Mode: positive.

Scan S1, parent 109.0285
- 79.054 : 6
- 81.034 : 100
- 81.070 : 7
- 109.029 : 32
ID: Ion formula C6H5O2+; adduct and structure open. (p = 1.00). Eluted at 298 s.
Peak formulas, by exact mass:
  109.029: C6H5O2+ precursor
  81.034: C5H5O+ (CO lost)
Ranked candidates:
  1,4-benzoquinone, O=C1C=CC(=O)C=C1 as [M+H]+: 0.23
  1,2-Benzoquinone, O=C1C=CC=CC1=O as [M+H]+: 0.15
  5-Hydroxymethyl-2-furancarboxaldehyde, O=Cc1ccc(CO)o1 as [M+H-H2O]+: 0.14
  Pyrogallol, Oc1cccc(O)c1O as [M+H-H2O]+: 0.04
  Hydroxyquinol, Oc1ccc(O)c(O)c1 as [M+H-H2O]+: 0.03
  not listed: 0.41

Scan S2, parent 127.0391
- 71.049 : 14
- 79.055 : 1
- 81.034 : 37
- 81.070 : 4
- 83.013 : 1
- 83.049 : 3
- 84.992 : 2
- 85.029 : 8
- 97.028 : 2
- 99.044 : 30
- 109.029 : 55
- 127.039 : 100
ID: Level 3: related to the [M+H-H2O]+ ion of 3,4-dihydroxyphenylglycol, OCC(O)c1ccc(O)c(O)c1, with -C2H2 (-26.0157 Da). That gives C6H7O3+. The formula is firmer than the structure. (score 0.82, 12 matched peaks). Eluted at 318 s.
Peak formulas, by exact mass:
  127.039: C6H7O3+ precursor
  109.029: C6H5O2+ (H2O lost)
  99.044: C5H7O2+ (CO lost)
  97.028: C5H5O2+ (CH2O lost)
  85.029: C4H5O2+ (C2H2O lost)
  83.049: C5H7O+ (CO2 lost)
  83.013: C4H3O2+ (C2H4O lost)
  81.034: C5H5O+ (CH2O2 lost)
  71.049: C4H7O+ (C2O2 lost)

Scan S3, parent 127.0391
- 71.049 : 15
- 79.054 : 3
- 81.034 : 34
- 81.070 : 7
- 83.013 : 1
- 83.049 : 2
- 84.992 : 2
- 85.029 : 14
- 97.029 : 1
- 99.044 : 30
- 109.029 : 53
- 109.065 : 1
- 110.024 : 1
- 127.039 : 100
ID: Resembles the [M+H-H2O]+ spectrum of 3,4-dihydroxyphenylglycol (OCC(O)c1ccc(O)c(O)c1, m/z 153.0546); the precursor differs by -C2H2. Ion formula C6H7O3+. The scaffold is a hypothesis. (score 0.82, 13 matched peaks). Eluted at 353 s.
Peak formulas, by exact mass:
  127.039: C6H7O3+ precursor
  109.029: C6H5O2+ (H2O lost)
  99.044: C5H7O2+ (CO lost)
  97.029: C5H5O2+ (CH2O lost)
  85.029: C4H5O2+ (C2H2O lost)
  83.049: C5H7O+ (CO2 lost)
  83.013: C4H3O2+ (C2H4O lost)
  81.034: C5H5O+ (CH2O2 lost)
  71.049: C4H7O+ (C2O2 lost)

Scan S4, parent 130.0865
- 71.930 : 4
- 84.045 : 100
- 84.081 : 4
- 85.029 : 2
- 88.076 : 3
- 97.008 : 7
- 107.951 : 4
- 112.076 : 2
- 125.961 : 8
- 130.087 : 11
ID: Ion formula C6H12NO2+; adduct and structure open. (p = 1.00). Eluted at 395 s.
Peak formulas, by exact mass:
  130.087: C6H12NO2+ precursor
  84.045: C4H6NO+ (C2H6O lost)

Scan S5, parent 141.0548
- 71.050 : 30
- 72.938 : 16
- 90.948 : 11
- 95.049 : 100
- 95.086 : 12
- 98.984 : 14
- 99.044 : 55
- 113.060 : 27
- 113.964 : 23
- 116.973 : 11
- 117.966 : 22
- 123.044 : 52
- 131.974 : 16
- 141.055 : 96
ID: Ion formula C7H9O3+; adduct and structure open. (p = 1.00). Eluted at 402 s.
Peak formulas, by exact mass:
  141.055: C7H9O3+ precursor
  123.044: C7H7O2+ (H2O lost)
  113.060: C6H9O2+ (CO lost)
  99.044: C5H7O2+ (C2H2O lost)
  95.049: C6H7O+ (CH2O2 lost)
  71.050: C4H7O+ (C3H2O2 lost)

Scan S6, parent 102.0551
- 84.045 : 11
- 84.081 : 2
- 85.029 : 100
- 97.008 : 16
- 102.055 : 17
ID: Ion formula C4H8NO2+; adduct and structure open. (p = 1.00). Eluted at 404 s.
Peak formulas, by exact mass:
  102.055: C4H8NO2+ precursor
  85.029: C4H5O2+ (NH3 lost)
  84.045: C4H6NO+ (H2O lost)

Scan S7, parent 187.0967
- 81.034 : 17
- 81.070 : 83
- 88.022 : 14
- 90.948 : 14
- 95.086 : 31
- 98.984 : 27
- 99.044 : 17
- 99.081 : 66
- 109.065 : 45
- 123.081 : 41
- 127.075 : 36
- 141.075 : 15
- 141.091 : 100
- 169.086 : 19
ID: Ion C9H15O4+, likely [M+H]+ of C9H14O4; structure open. (p = 0.91). Eluted at 447 s.
Peak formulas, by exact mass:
  169.086: C9H13O3+ (H2O lost)
  141.091: C8H13O2+ (CH2O2 lost)
  127.075: C7H11O2+ (C2H4O2 lost)
  123.081: C8H11O+ (CH2O2 + H2O lost)
  109.065: C7H9O+ (C2H6O3 lost)
  99.081: C6H11O+ (C3H4O3 lost)
  99.044: C5H7O2+ (C4H8O2 lost)
  95.086: C7H11+ (C2H4O4 lost)
  81.070: C6H9+
  81.034: C5H5O+

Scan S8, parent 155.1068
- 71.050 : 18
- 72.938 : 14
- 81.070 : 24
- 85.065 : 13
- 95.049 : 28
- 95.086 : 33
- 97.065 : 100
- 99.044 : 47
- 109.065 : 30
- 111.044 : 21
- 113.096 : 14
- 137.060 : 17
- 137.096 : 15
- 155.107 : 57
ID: Ion formula C9H15O2+; adduct and structure open. (p = 1.00). Eluted at 447 s.
Peak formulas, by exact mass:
  155.107: C9H15O2+ precursor
  137.096: C9H13O+ (H2O lost)
  113.096: C7H13O+ (C2H2O lost)
  111.044: C6H7O2+ (C3H8 lost)
  109.065: C7H9O+ (C2H6O lost)
  99.044: C5H7O2+ (C4H8 lost)
  97.065: C6H9O+ (C3H6O lost)
  95.086: C7H11+ (C2H4O2 lost)
  95.049: C6H7O+ (C3H8O lost)
  85.065: C5H9O+ (C4H6O lost)
  81.070: C6H9+ (C3H6O2 lost)
  71.050: C4H7O+ (C5H8O lost)

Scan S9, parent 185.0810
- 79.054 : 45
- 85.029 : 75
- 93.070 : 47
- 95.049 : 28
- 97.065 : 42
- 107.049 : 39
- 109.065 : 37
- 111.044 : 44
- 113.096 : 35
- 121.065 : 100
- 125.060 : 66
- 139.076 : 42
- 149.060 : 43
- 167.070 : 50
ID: Ion formula C9H13O4+; adduct and structure open. (p = 1.00). Eluted at 449 s.
Peak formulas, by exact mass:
  167.070: C9H11O3+ (H2O lost)
  149.060: C9H9O2+ (2 H2O lost)
  139.076: C8H11O2+ (CH2O2 lost)
  125.060: C7H9O2+ (C2H4O2 lost)
  121.065: C8H9O+ (CH2O2 + H2O lost)
  113.096: C7H13O+ (C2O3 lost)
  111.044: C6H7O2+ (C3H6O2 lost)
  109.065: C7H9O+ (C2H4O3 lost)
  107.049: C7H7O+ (C2H6O3 lost)
  97.065: C6H9O+ (C3H4O3 lost)
  95.049: C6H7O+ (C3H6O3 lost)
  93.070: C7H9+ (C2H4O4 lost)
  85.029: C4H5O2+
  79.054: C6H7+

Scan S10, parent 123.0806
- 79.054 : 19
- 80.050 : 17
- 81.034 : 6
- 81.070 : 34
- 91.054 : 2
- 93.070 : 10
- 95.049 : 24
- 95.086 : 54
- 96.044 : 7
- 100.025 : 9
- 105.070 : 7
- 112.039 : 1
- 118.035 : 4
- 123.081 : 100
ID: Ion formula C8H11O+; adduct and structure open. (p = 1.00). Eluted at 450 s.
Peak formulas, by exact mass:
  123.081: C8H11O+ precursor
  105.070: C8H9+ (H2O lost)
  95.086: C7H11+ (CO lost)
  95.049: C6H7O+ (C2H4 lost)
  93.070: C7H9+ (CH2O lost)
  91.054: C7H7+ (CH4O lost)
  81.070: C6H9+ (C2H2O lost)
  81.034: C5H5O+ (C3H6 lost)
  79.054: C6H7+ (C2H4O lost)

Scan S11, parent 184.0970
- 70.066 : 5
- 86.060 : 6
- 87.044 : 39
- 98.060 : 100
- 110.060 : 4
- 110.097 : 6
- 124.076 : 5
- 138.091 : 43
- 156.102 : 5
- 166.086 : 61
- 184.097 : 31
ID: Ion formula C9H14NO3+; adduct and structure open. (p = 1.00). Eluted at 451 s.
Peak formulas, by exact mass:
  184.097: C9H14NO3+ precursor
  166.086: C9H12NO2+ (H2O lost)
  156.102: C8H14NO2+ (CO lost)
  138.091: C8H12NO+ (CH2O2 lost)
  124.076: C7H10NO+ (C2H4O2 lost)
  110.097: C7H12N+ (C2H2O3 lost)
  110.060: C6H8NO+ (C3H6O2 lost)
  98.060: C5H8NO+ (C4H6O2 lost)
  87.044: C4H7O2+ (C5H7NO lost)
  86.060: C4H8NO+ (C5H6O2 lost)
  70.066: C4H8N+
Ranked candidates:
  4-(4-oxopentanoylamino)butanoic acid, CC(=O)CCC(=O)NCCCC(=O)O as [M+H-H2O]+: 0.31
  4-(pent-4-ynoylamino)butanoic acid, C#CCCC(=O)NCCCC(=O)O as [M+H]+: 0.06
  not listed: 0.63

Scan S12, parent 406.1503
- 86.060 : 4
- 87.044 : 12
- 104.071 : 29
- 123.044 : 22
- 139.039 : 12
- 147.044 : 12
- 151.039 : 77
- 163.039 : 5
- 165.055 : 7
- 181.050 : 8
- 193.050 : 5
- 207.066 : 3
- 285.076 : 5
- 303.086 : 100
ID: Ion C20H24NO8+, likely [M+H]+ of C20H23NO8; structure open. (p = 0.95). Eluted at 452 s.
Peak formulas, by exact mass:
  303.086: C16H15O6+
  285.076: C16H13O5+
  193.050: C10H9O4+
  181.050: C9H9O4+
  165.055: C9H9O3+
  163.039: C9H7O3+
  151.039: C8H7O3+
  147.044: C9H7O2+
  139.039: C7H7O3+
  123.044: C7H7O2+
  104.071: C4H10NO2+
  87.044: C4H7O2+
Ranked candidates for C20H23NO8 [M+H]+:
  O=C(O)CCCNCc1c(O)cc(O)c2c1OC(c1ccc(O)c(O)c1)C(O)C2 (in silico): 0.20
  not listed: 0.80

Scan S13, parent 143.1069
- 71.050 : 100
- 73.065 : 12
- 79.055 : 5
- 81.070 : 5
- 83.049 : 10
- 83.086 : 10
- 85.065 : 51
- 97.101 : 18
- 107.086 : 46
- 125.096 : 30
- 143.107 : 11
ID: Ion formula C8H15O2+; adduct and structure open. (p = 1.00). Eluted at 456 s.
Peak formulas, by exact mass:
  143.107: C8H15O2+ precursor
  125.096: C8H13O+ (H2O lost)
  107.086: C8H11+ (2 H2O lost)
  97.101: C7H13+ (CH2O2 lost)
  85.065: C5H9O+ (C3H6O lost)
  83.086: C6H11+ (C2H4O2 lost)
  83.049: C5H7O+ (C3H8O lost)
  81.070: C6H9+ (C2H6O2 lost)
  79.055: C6H7+ (C2H8O2 lost)
  73.065: C4H9O+ (C4H6O lost)
  71.050: C4H7O+ (C4H8O lost)

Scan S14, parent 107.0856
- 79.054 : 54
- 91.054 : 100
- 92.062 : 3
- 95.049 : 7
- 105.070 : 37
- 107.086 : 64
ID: Ion formula C8H11+; adduct and structure open. (p = 1.00). Eluted at 456 s.
Peak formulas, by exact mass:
  107.086: C8H11+ precursor
  91.054: C7H7+ (CH4 lost)
  79.054: C6H7+ (C2H4 lost)

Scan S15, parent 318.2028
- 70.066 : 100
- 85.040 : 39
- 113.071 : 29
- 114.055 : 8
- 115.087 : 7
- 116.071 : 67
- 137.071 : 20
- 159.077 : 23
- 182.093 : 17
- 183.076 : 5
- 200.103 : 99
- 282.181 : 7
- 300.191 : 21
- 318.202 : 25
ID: Best ion formula, uncertain: C14H28N3O5+. (p = 0.51). Eluted at 458 s.
Peak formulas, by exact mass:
  318.202: C14H28N3O5+ precursor
  300.191: C14H26N3O4+ (H2O lost)
  282.181: C14H24N3O3+ (2 H2O lost)
  200.103: C8H14N3O3+
  159.077: C6H11N2O3+
  137.071: C7H9N2O+
  116.071: C5H10NO2+
  115.087: C5H11N2O+
  114.055: C5H8NO2+
  113.071: C5H9N2O+
  85.040: C3H5N2O+
  70.066: C4H8N+

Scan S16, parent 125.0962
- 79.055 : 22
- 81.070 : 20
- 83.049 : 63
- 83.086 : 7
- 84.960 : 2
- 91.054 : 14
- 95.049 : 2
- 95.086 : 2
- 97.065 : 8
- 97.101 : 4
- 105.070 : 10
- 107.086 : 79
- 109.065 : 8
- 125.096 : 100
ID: Ion formula C8H13O+; adduct and structure open. (p = 1.00). Eluted at 459 s.
Peak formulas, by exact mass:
  125.096: C8H13O+ precursor
  109.065: C7H9O+ (CH4 lost)
  107.086: C8H11+ (H2O lost)
  97.101: C7H13+ (CO lost)
  97.065: C6H9O+ (C2H4 lost)
  91.054: C7H7+ (CH6O lost)
  83.086: C6H11+ (C2H2O lost)
  83.049: C5H7O+ (C3H6 lost)
  81.070: C6H9+ (C2H4O lost)
  79.055: C6H7+ (C2H6O lost)

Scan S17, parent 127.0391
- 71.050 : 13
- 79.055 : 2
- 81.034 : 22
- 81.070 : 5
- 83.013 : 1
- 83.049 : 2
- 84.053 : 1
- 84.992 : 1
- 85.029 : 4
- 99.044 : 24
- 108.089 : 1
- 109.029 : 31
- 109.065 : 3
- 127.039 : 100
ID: Ion formula C6H7O3+; adduct and structure open. (p = 1.00). Eluted at 460 s.
Peak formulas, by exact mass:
  127.039: C6H7O3+ precursor
  109.029: C6H5O2+ (H2O lost)
  99.044: C5H7O2+ (CO lost)
  85.029: C4H5O2+ (C2H2O lost)
  83.049: C5H7O+ (CO2 lost)
  81.034: C5H5O+ (CH2O2 lost)
  71.050: C4H7O+ (C2O2 lost)

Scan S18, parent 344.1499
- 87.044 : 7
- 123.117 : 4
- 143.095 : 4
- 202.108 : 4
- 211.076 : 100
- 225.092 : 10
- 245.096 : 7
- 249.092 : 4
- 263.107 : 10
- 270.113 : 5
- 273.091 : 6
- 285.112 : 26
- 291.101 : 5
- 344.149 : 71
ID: Best ion formula, uncertain: C19H22NO5+. (p = 0.84). Eluted at 462 s.
Peak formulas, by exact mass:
  344.149: C19H22NO5+ precursor
  291.101: C19H15O3+ (2 H2O + NH3 lost)
  285.112: C17H17O4+ (C2H5NO lost)
  273.091: C19H13O2+ (H9NO3 lost)
  270.113: C16H16NO3+ (C3H6O2 lost)
  263.107: C18H15O2+ (CH7NO3 lost)
  249.092: C17H13O2+ (C2H9NO3 lost)
  245.096: C18H13O+ (CH9NO4 lost)
  225.092: C15H13O2+
  211.076: C14H11O2+
  202.108: C9H16NO4+
  87.044: C4H7O2+

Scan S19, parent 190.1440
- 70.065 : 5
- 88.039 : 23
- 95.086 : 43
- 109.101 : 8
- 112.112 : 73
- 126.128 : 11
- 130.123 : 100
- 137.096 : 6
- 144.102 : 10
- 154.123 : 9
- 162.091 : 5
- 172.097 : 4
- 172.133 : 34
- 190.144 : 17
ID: Ion C9H20NO3+, likely [M+H]+ of C9H19NO3; structure open. (p = 0.98). Eluted at 463 s.
Peak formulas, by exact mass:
  190.144: C9H20NO3+ precursor
  172.133: C9H18NO2+ (H2O lost)
  154.123: C9H16NO+ (2 H2O lost)
  144.102: C7H14NO2+ (C2H6O lost)
  137.096: C9H13O+ (2 H2O + NH3 lost)
  130.123: C7H16NO+ (C2H4O2 lost)
  126.128: C8H16N+ (CH2O2 + H2O lost)
  112.112: C7H14N+ (C2H6O3 lost)
  109.101: C8H13+ (CH7NO3 lost)
  95.086: C7H11+ (C2H9NO3 lost)
  88.039: C3H6NO2+
  70.065: C4H8N+
Ranked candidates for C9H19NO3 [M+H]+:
  CCCCCC(O)C(N)CC(=O)O (in silico): 0.19
  CCCCC(O)CC(N)CC(=O)O (in silico): 0.03
  not listed: 0.78

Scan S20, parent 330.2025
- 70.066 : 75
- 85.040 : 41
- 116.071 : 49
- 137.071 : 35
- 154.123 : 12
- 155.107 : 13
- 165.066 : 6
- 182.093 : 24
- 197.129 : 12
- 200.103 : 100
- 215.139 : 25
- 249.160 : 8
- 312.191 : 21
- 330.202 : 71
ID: Ion formula C15H28N3O5+; adduct and structure open. (p = 0.98). Eluted at 466 s.
Peak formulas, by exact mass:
  330.202: C15H28N3O5+ precursor
  312.191: C15H26N3O4+ (H2O lost)
  249.160: C14H21N2O2+ (CH7NO3 lost)
  215.139: C10H19N2O3+
  200.103: C8H14N3O3+
  197.129: C10H17N2O2+
  182.093: C8H12N3O2+
  165.066: C8H9N2O2+
  155.107: C9H15O2+
  154.123: C9H16NO+
  137.071: C7H9N2O+
  116.071: C5H10NO2+
  85.040: C3H5N2O+
  70.066: C4H8N+

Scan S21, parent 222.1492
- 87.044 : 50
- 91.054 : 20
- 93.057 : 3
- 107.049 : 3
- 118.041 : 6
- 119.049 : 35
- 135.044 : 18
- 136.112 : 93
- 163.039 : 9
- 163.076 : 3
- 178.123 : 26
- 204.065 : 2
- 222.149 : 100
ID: Ion formula C13H20NO2+; adduct and structure open. (p = 0.99). Eluted at 467 s.
Peak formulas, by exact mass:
  222.149: C13H20NO2+ precursor
  178.123: C11H16NO+ (C2H4O lost)
  136.112: C9H14N+ (C4H6O2 lost)
  135.044: C8H7O2+ (C5H13N lost)
  119.049: C8H7O+
  91.054: C7H7+
  87.044: C4H7O2+

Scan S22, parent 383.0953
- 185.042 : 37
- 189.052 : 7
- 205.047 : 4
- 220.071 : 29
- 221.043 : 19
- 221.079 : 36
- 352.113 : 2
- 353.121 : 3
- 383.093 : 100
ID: Ion C15H20NaO10+, likely [M+Na]+ of C15H20O10; structure open. (p = 0.97). Eluted at 469 s.
Peak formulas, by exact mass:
  383.093: C15H20NaO10+ precursor
  221.079: C10H14NaO4+
  221.043: C9H10NaO5+
  220.071: C10H13NaO4+•
  205.047: C9H10NaO4+
  189.052: C9H10NaO3+
  185.042: C6H10NaO5+
Ranked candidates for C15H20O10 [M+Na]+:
  Benzoic acid + 1O, 2MeO, O-Hex, COc1cc(C(=O)OC2OC(CO)C(O)C(O)C2O)cc(OC)c1O: 0.11
  Glucosyringic acid, COc1cc(C(=O)O)cc(OC)c1OC1OC(CO)C(O)C(O)C1O: 0.09
  COc1cc(C(=O)OC2OC(CO)C(O)C(O)C2O)cc(O)c1OC: 0.03
  not listed: 0.77

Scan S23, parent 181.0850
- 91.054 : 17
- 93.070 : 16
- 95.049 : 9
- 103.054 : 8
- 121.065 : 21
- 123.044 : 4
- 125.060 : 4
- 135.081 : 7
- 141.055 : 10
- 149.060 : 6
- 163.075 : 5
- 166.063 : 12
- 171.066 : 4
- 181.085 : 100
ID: Ion formula C10H13O3+; adduct and structure open. (p = 1.00). Eluted at 469 s.
Peak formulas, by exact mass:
  181.085: C10H13O3+ precursor
  166.063: C9H10O3+•
  163.075: C10H11O2+ (H2O lost)
  149.060: C9H9O2+ (CH4O lost)
  141.055: C7H9O3+ (C3H4 lost)
  135.081: C9H11O+ (CH2O2 lost)
  125.060: C7H9O2+ (C3H4O lost)
  123.044: C7H7O2+ (C3H6O lost)
  121.065: C8H9O+ (C2H4O2 lost)
  103.054: C8H7+ (C2H6O3 lost)
  95.049: C6H7O+ (C4H6O2 lost)
  93.070: C7H9+ (C3H4O3 lost)
  91.054: C7H7+ (C3H6O3 lost)

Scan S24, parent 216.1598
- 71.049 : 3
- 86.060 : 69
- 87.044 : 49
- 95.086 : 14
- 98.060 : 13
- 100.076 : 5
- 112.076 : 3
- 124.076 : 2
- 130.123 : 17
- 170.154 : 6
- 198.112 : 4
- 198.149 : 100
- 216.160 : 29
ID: Ion C11H22NO3+, likely [M+H]+ of C11H21NO3; structure open. (p = 0.93). Eluted at 469 s.
Peak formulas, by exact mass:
  216.160: C11H22NO3+ precursor
  198.149: C11H20NO2+ (H2O lost)
  170.154: C10H20NO+ (CH2O2 lost)
  130.123: C7H16NO+ (C4H6O2 lost)
  100.076: C5H10NO+
  98.060: C5H8NO+
  95.086: C7H11+
  87.044: C4H7O2+
  86.060: C4H8NO+

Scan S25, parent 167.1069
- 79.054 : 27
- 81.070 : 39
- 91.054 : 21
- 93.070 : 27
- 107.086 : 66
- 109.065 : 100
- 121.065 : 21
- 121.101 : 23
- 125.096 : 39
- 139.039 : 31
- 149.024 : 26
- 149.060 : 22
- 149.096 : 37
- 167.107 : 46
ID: Ion formula C10H15O2+; adduct and structure open. (p = 1.00). Eluted at 470 s.
Peak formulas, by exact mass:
  167.107: C10H15O2+ precursor
  149.096: C10H13O+ (H2O lost)
  125.096: C8H13O+ (C2H2O lost)
  121.101: C9H13+ (CH2O2 lost)
  121.065: C8H9O+ (C2H6O lost)
  109.065: C7H9O+ (C3H6O lost)
  107.086: C8H11+ (C2H4O2 lost)
  93.070: C7H9+ (C3H6O2 lost)
  91.054: C7H7+ (C3H8O2 lost)
  81.070: C6H9+ (C4H6O2 lost)
  79.054: C6H7+ (C4H8O2 lost)

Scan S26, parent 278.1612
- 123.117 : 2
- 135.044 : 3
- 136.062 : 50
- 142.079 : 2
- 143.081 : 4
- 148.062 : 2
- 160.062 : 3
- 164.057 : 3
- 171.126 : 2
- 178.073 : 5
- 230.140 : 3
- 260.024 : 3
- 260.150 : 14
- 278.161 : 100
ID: Best ion formula, uncertain: C13H20N5O2+. (p = 0.51). Eluted at 472 s.
Peak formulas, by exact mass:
  278.161: C13H20N5O2+ precursor
  260.150: C13H18N5O+ (H2O lost)
  230.140: C12H16N5+ (CH4O2 lost)
  178.073: C7H8N5O+
  164.057: C6H6N5O+
  160.062: C7H6N5+
  148.062: C6H6N5+
  143.081: C6H11N2O2+
  136.062: C5H6N5+
  135.044: C8H7O2+

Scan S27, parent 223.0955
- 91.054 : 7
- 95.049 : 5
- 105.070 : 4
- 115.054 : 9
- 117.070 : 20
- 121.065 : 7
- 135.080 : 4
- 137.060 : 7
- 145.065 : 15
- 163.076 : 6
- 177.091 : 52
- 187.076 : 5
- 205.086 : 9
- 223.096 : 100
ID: Ion C12H15O4+, likely [M+H]+ of C12H14O4; structure open. (p = 0.96). Eluted at 473 s.
Peak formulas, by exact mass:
  223.096: C12H15O4+ precursor
  205.086: C12H13O3+ (H2O lost)
  187.076: C12H11O2+ (2 H2O lost)
  177.091: C11H13O2+ (CH2O2 lost)
  163.076: C10H11O2+ (C2H4O2 lost)
  145.065: C10H9O+ (C2H6O3 lost)
  137.060: C8H9O2+ (C4H6O2 lost)
  135.080: C9H11O+ (C3H4O3 lost)
  121.065: C8H9O+
  117.070: C9H9+
  115.054: C9H7+
  105.070: C8H9+
  95.049: C6H7O+
  91.054: C7H7+

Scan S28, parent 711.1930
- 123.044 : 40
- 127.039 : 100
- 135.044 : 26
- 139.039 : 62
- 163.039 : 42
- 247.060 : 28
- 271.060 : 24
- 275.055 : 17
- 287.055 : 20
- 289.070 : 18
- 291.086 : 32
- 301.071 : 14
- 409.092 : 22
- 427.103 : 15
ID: Ion C35H35O16+, likely [M+H]+ of C35H34O16; structure open. (p = 0.97). Eluted at 473 s.
Peak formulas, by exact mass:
  427.103: C22H19O9+
  409.092: C22H17O8+
  301.071: C16H13O6+
  291.086: C15H15O6+
  289.070: C15H13O6+
  287.055: C15H11O6+
  275.055: C14H11O6+
  271.060: C15H11O5+
  247.060: C13H11O5+
  163.039: C9H7O3+
  139.039: C7H7O3+
  135.044: C8H7O2+
  127.039: C6H7O3+
  123.044: C7H7O2+
Ranked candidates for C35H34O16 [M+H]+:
  Oc1cc(O)c2c(c1)OC(c1ccc(O)c(O)c1)C(OC1OCC(O)C(O)C1O)C2c1c(O)cc(O)c2c1OC(c1ccc(O)c(O)c1)C(O)C2 (in silico): 0.16
  Oc1cc(O)c2c(c1)OC(c1ccc(O)c(O)c1)C(O)C2c1c(OC2OCC(O)C(O)C2O)cc(O)c2c1OC(c1ccc(O)c(O)c1)C(O)C2: 0.06
  not listed: 0.78

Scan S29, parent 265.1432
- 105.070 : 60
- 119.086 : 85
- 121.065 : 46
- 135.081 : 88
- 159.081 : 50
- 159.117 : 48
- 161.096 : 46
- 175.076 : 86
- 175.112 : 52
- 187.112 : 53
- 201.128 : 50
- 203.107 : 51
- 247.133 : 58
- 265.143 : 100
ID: Ion formula C15H21O4+; adduct and structure open. (p = 1.00). Eluted at 474 s.
Peak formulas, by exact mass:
  265.143: C15H21O4+ precursor
  247.133: C15H19O3+ (H2O lost)
  203.107: C13H15O2+ (C2H6O2 lost)
  201.128: C14H17O+ (CH2O2 + H2O lost)
  187.112: C13H15O+ (C2H6O3 lost)
  175.112: C12H15O+ (C3H6O3 lost)
  175.076: C11H11O2+ (C4H10O2 lost)
  161.096: C11H13O+
  159.117: C12H15+
  159.081: C11H11O+
  135.081: C9H11O+
  121.065: C8H9O+
  119.086: C9H11+
  105.070: C8H9+

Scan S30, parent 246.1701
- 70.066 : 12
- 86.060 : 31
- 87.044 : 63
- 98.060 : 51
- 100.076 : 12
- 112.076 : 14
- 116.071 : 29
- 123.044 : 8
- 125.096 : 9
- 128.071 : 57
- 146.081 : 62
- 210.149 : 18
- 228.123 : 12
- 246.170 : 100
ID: Ion formula C12H24NO4+; adduct and structure open. (p = 1.00). Eluted at 475 s.
Peak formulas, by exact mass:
  246.170: C12H24NO4+ precursor
  210.149: C12H20NO2+ (2 H2O lost)
  146.081: C6H12NO3+
  128.071: C6H10NO2+
  125.096: C8H13O+
  123.044: C7H7O2+
  116.071: C5H10NO2+
  112.076: C6H10NO+
  100.076: C5H10NO+
  98.060: C5H8NO+
  87.044: C4H7O2+
  86.060: C4H8NO+
  70.066: C4H8N+

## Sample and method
Organism or sample type: Solanum lycopersicum
Acquired on: Q Exactive
Preparation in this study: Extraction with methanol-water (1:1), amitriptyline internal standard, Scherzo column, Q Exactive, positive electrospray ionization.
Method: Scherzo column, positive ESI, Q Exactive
Extract: methanol-water (1:1)
Material: Seed
Data set: Tomato Endophyte Positive Mode
Keywords: Tomato, Endophyte
MassIVE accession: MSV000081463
